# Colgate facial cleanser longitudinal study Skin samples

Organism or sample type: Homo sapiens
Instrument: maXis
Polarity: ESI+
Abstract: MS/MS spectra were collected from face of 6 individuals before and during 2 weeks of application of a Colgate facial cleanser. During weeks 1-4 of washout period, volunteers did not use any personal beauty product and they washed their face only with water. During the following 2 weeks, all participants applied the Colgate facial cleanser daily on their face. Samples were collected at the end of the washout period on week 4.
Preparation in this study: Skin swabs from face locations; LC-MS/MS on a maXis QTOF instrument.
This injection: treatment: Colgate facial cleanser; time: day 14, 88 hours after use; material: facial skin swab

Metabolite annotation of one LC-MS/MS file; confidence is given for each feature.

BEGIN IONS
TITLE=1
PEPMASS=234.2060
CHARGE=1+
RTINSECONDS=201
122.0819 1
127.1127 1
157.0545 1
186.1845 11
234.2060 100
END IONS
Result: The ion is C12H28NO3+. Estimated probability 0.93.
Structure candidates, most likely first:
- N,N-bis(2-hydroxyethyl)octan-1-amine oxide, CCCCCCCC[N+]([O-])(CCO)CCO as [M+H]+, p=0.15
- hexyl-hydroxy-(4-hydroxybutyl)-(2-hydroxyethyl)azanium, CCCCCC[N+](O)(CCO)CCCCO as [M]+, p=0.03
- something else, p=0.82

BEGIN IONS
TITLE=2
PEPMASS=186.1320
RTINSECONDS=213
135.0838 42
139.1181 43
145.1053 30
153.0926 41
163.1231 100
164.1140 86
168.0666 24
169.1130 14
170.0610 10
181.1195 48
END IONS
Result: No annotation.

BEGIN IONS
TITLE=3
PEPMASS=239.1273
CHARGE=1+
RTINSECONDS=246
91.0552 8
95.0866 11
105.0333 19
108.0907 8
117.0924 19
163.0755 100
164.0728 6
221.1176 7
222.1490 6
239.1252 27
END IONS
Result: C13H19O4+; most likely C13H18O4 as [M+H]+. No structure assigned. Likely class: Benzene and substituted derivatives. Estimated probability 0.96.
Structure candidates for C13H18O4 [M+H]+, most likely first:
- 1-(2-hydroxypropoxy)propan-2-yl benzoate, CC(O)COCC(C)OC(=O)c1ccccc1, p=0.30
- 3-(3-hydroxypropoxy)propyl benzoate, O=C(OCCCOCCCO)c1ccccc1, p=0.12
- 2-(2-hydroxypropoxy)propyl benzoate, CC(O)COC(C)COC(=O)c1ccccc1, p=0.06
- 1-(1-hydroxypropan-2-yloxy)propan-2-yl benzoate, CC(CO)OCC(C)OC(=O)c1ccccc1, p=0.06
- 2-(1-hydroxypropan-2-yloxy)propyl benzoate, CC(CO)OC(C)COC(=O)c1ccccc1, p=0.03
- something else, p=0.43

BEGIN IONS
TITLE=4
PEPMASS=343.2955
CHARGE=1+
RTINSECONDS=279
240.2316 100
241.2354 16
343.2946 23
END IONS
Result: The ion is C19H39N2O3+. Estimated probability 1.00.

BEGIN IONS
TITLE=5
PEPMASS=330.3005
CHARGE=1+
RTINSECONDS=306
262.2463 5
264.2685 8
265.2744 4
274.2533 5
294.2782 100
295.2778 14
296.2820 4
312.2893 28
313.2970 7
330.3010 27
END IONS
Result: C19H40NO3+; most likely C19H39NO3 as [M+H]+. No structure assigned. Estimated probability 0.93.

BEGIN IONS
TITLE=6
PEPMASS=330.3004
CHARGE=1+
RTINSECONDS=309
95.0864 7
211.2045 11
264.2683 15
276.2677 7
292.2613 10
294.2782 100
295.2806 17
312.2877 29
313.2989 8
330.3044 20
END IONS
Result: C19H40NO3+; most likely C19H39NO3 as [M+H]+. No structure assigned. Estimated probability 0.92.

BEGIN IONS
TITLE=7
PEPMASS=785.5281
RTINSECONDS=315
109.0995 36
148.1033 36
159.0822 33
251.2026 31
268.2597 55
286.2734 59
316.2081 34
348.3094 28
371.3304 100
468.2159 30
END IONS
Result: No annotation.

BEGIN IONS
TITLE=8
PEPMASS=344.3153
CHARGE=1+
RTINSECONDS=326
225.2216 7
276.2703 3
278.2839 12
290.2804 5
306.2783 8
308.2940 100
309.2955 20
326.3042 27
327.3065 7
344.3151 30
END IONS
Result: The ion is C20H42NO3+. Estimated probability 1.00.

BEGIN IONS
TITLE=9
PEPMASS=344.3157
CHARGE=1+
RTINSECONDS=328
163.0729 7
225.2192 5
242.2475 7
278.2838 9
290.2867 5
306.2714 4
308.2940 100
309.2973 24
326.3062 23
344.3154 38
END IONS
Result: C20H42NO3+; most likely C20H41NO3 as [M+H]+. No structure assigned. Estimated probability 0.95.

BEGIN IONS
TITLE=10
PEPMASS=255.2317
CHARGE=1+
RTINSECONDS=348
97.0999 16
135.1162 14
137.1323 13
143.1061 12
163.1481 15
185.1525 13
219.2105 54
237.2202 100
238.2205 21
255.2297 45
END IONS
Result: The ion is C16H31O2+. Estimated probability 1.00.

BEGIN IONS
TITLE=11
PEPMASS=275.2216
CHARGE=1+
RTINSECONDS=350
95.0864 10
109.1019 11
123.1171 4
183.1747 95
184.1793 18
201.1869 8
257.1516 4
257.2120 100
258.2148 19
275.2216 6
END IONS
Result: Lipid MG 12:0 (C15H30O4, [M+H]+); chains and positions are not fixed. Estimated probability 0.92.

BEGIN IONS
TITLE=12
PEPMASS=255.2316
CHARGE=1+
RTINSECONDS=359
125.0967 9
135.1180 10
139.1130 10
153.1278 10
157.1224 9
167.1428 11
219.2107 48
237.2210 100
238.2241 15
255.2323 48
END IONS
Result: The ion is C16H31O2+. Estimated probability 1.00.

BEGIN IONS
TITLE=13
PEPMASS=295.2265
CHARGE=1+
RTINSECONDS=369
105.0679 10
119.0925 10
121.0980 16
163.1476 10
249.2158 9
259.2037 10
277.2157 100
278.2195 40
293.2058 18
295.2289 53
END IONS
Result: The ion is C18H31O3+. Estimated probability 1.00.

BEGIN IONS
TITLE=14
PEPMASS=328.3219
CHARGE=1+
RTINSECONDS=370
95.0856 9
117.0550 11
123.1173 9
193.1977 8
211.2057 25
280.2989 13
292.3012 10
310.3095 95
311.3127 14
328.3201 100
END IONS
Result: C20H42NO2+; most likely C20H41NO2 as [M+H]+. No structure assigned. Estimated probability 0.80.

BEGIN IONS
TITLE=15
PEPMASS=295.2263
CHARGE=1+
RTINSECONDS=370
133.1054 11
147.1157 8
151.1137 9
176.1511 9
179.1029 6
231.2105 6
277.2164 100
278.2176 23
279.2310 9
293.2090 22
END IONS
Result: C18H31O3+; most likely C18H30O3 as [M+H]+. No structure assigned. Estimated probability 0.97.

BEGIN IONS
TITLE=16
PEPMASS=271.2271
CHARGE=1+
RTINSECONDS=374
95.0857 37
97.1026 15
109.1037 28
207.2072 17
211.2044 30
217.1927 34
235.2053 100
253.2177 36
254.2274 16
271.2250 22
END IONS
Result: The ion is C16H31O3+. Estimated probability 0.97.

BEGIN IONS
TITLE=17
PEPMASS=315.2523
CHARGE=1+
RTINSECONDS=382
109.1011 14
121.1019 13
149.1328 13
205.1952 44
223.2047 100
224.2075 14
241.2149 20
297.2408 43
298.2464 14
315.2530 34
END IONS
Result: C18H35O4+; most likely C18H34O4 as [M+H]+. No structure assigned. Likely class: Glycerolipids. Estimated probability 0.95.

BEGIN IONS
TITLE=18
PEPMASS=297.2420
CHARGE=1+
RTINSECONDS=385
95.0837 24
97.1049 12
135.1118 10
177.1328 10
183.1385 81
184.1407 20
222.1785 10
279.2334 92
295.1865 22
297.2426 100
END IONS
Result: The ion is C18H33O3+. Estimated probability 0.99.

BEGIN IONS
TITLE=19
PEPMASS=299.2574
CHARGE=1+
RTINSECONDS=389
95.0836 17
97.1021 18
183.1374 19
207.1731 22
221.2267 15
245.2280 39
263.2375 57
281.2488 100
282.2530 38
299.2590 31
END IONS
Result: The ion is C18H35O3+. Estimated probability 1.00.

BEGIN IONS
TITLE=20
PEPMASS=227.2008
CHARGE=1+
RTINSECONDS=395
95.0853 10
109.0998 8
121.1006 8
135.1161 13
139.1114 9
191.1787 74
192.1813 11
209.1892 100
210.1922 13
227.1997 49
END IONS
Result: The ion is C14H27O2+. Estimated probability 1.00.

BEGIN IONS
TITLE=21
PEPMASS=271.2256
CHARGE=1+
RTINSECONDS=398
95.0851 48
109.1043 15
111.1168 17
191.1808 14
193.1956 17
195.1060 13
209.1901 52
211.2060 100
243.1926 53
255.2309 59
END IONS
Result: The ion is C16H31O3+. Estimated probability 0.98.

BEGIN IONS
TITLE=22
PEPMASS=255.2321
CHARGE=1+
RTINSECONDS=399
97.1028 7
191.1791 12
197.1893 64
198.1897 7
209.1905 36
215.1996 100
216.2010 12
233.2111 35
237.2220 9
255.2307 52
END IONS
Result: The ion is C16H31O2+. Estimated probability 0.99.

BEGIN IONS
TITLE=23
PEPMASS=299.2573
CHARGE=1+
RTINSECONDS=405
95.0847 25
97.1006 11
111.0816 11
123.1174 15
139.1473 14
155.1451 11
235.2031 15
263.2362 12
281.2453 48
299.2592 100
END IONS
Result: The ion is C18H35O3+. Estimated probability 0.99.
Structure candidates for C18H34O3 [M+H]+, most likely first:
- FA 18:1+1O, CCCCCCCCC1OC1CCCCCCCC(=O)O, p=0.10
- 10-Oxooctadecanoic acid, CCCCCCCCC(=O)CCCCCCCCC(=O)O, p=0.06
- something else, p=0.84

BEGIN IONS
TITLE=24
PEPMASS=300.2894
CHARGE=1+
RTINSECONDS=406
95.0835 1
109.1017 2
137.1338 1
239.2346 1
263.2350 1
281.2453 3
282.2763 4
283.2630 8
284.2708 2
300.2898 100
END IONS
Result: The ion is C18H38NO2+. Estimated probability 1.00.

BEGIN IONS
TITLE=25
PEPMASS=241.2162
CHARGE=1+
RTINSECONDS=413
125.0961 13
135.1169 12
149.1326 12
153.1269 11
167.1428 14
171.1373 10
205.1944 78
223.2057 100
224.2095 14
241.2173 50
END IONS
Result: C15H29O2+; most likely C15H28O2 as [M+H]+. No structure assigned. Estimated probability 0.94.

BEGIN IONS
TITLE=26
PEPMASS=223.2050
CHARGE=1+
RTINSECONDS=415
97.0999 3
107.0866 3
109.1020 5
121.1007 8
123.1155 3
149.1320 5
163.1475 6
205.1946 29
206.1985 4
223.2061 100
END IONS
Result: The ion is C15H27O+. Estimated probability 1.00.

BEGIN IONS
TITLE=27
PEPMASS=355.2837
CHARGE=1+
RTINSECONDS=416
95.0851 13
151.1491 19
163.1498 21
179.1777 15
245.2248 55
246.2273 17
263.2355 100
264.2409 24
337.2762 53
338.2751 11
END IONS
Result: C21H39O4+; most likely C21H38O4 as [M+H]+. No structure assigned. Estimated probability 0.95.

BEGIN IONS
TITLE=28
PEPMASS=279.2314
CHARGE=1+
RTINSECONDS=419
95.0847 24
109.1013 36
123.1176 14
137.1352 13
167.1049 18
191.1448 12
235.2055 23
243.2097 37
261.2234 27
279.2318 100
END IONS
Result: The ion is C18H31O2+. Estimated probability 1.00.

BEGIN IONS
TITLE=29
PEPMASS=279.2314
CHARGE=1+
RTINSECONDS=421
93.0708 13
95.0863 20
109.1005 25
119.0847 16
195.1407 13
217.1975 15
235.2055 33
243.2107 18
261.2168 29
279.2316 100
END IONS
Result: The ion is C18H31O2+. Estimated probability 1.00.

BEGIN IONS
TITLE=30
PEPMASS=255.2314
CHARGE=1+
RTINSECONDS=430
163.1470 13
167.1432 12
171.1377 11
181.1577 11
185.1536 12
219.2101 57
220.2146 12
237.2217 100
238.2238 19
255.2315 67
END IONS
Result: The ion is C16H31O2+. Estimated probability 1.00.

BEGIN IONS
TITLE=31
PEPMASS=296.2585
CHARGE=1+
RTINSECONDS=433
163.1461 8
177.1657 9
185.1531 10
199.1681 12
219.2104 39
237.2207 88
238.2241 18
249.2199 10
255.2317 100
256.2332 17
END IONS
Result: The ion is C18H34NO2+. This ion alone may not settle the call. Estimated probability 0.97.

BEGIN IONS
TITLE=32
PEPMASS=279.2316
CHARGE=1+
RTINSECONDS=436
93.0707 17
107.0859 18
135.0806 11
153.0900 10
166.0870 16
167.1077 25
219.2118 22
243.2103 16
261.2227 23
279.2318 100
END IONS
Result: The ion is C18H31O2+. Estimated probability 1.00.

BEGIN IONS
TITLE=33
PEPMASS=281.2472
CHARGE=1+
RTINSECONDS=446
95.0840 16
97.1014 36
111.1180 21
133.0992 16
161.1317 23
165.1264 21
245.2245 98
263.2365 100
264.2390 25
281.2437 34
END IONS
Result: The ion is C18H33O2+. Estimated probability 1.00.

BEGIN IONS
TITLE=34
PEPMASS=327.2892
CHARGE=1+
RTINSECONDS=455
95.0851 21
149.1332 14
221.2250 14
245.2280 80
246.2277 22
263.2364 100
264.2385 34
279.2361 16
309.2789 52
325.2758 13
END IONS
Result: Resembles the [M+H]+ spectrum of MG 18:2 (m/z 355.2843); the precursor differs by -CO. So [M+H]+ of C20H38O3. The formula is firmer than the structure.

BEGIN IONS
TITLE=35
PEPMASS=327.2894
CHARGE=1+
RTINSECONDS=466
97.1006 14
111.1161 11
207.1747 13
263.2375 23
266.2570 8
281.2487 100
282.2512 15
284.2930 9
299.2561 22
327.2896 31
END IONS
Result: The ion is C20H39O3+. Estimated probability 1.00.

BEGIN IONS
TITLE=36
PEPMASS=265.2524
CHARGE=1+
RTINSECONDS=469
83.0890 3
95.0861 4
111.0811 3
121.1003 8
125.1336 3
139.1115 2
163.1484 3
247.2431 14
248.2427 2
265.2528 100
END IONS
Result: The ion is C18H33O+. Estimated probability 1.00.

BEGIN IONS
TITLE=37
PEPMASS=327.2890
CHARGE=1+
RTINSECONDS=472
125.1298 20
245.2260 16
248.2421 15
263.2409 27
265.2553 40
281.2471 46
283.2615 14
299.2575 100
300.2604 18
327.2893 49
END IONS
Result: The ion is C20H39O3+. Estimated probability 0.95.
Structure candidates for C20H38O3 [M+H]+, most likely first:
- ethyl 8-(3-octyloxiran-2-yl)octanoate, CCCCCCCCC1OC1CCCCCCCC(=O)OCC, p=0.07
- ethyl 8-oxooctadecanoate, CCCCCCCCCCC(=O)CCCCCCC(=O)OCC, p=0.06
- ethyl 10-oxooctadecanoate, CCCCCCCCC(=O)CCCCCCCCC(=O)OCC, p=0.06
- something else, p=0.81

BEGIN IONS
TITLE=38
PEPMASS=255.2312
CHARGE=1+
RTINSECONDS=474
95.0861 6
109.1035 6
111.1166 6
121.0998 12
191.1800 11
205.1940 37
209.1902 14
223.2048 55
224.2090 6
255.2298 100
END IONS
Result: The ion is C16H31O2+. Estimated probability 1.00.

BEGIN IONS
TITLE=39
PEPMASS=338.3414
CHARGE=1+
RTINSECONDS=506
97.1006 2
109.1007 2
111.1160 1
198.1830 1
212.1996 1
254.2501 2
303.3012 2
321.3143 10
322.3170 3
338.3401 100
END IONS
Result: Lipid FA 22:1 amide (C22H43NO, [M+H]+); chains and positions are not fixed. Estimated probability 0.95.
